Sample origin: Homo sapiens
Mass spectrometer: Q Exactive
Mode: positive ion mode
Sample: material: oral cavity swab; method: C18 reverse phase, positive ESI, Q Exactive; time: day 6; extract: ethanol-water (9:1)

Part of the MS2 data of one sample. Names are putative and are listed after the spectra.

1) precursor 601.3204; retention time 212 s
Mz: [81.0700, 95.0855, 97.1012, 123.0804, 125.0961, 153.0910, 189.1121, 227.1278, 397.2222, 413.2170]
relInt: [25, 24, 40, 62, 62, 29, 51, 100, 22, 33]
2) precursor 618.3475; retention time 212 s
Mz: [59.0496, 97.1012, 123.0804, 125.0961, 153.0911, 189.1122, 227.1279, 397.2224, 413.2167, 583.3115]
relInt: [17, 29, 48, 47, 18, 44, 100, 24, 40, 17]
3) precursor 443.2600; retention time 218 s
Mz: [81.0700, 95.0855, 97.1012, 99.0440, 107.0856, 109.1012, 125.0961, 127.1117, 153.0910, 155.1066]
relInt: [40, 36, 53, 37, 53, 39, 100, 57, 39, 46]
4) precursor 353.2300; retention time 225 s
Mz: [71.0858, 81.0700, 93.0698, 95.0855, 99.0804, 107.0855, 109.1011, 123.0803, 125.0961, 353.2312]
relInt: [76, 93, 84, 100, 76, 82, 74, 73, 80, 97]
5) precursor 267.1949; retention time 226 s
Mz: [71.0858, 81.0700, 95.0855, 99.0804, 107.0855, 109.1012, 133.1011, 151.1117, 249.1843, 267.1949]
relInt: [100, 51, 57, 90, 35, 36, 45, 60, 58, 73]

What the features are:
1 (601.3204): C30H49O12+; most likely C30H48O12 as [M+H]+. No structure assigned.
Fragment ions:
  m/z 413.2170 C21H33O8+
  m/z 397.2222 C21H33O7+
  m/z 227.1278 C12H19O4+
  m/z 189.1121 C9H17O4+
  m/z 153.0910 C9H13O2+
  m/z 97.1012 C7H13+
  m/z 95.0855 C7H11+
  m/z 81.0700 C6H9+
2 (618.3475): Ion formula C30H52NO12+; adduct and structure open. This ion alone may not settle the call.
Fragment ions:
  m/z 583.3115 C30H47O11+ loss of H2O + NH3
  m/z 413.2167 C21H33O8+
  m/z 397.2224 C21H33O7+
  m/z 227.1279 C12H19O4+
  m/z 189.1122 C9H17O4+
  m/z 153.0911 C9H13O2+
  m/z 97.1012 C7H13+
  m/z 59.0496 C3H7O+
3 (443.2600): Ion formula C23H39O8+; adduct and structure open.
Fragment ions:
  m/z 155.1066 C9H15O2+
  m/z 153.0910 C9H13O2+
  m/z 127.1117 C8H15O+
  m/z 109.1012 C8H13+
  m/z 107.0856 C8H11+
  m/z 99.0440 C5H7O2+
  m/z 97.1012 C7H13+
  m/z 95.0855 C7H11+
  m/z 81.0700 C6H9+
4 (353.2300): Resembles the [M+H]+ spectrum of FA 18:3;O (m/z 295.2268); the precursor differs by +C2H2O2. So [M+H]+ of C20H32O5. The scaffold is a hypothesis.
Fragment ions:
  m/z 353.2312 C20H33O5+ precursor
  m/z 109.1011 C8H13+
  m/z 107.0855 C8H11+
  m/z 99.0804 C6H11O+
  m/z 95.0855 C7H11+
  m/z 93.0698 C7H9+
  m/z 81.0700 C6H9+
  m/z 71.0858 C5H11+
5 (267.1949): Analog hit: FA 18:2;O | [M+H]+ | delta -30.0470 | -C2H6. Formula C16H26O3, [M+H]+. The scaffold is a hypothesis.
Fragment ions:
  m/z 267.1949 C16H27O3+ precursor
  m/z 249.1843 C16H25O2+ loss of H2O
  m/z 151.1117 C10H15O+
  m/z 133.1011 C10H13+
  m/z 109.1012 C8H13+
  m/z 107.0855 C8H11+
  m/z 99.0804 C6H11O+
  m/z 95.0855 C7H11+
  m/z 81.0700 C6H9+
  m/z 71.0858 C5H11+
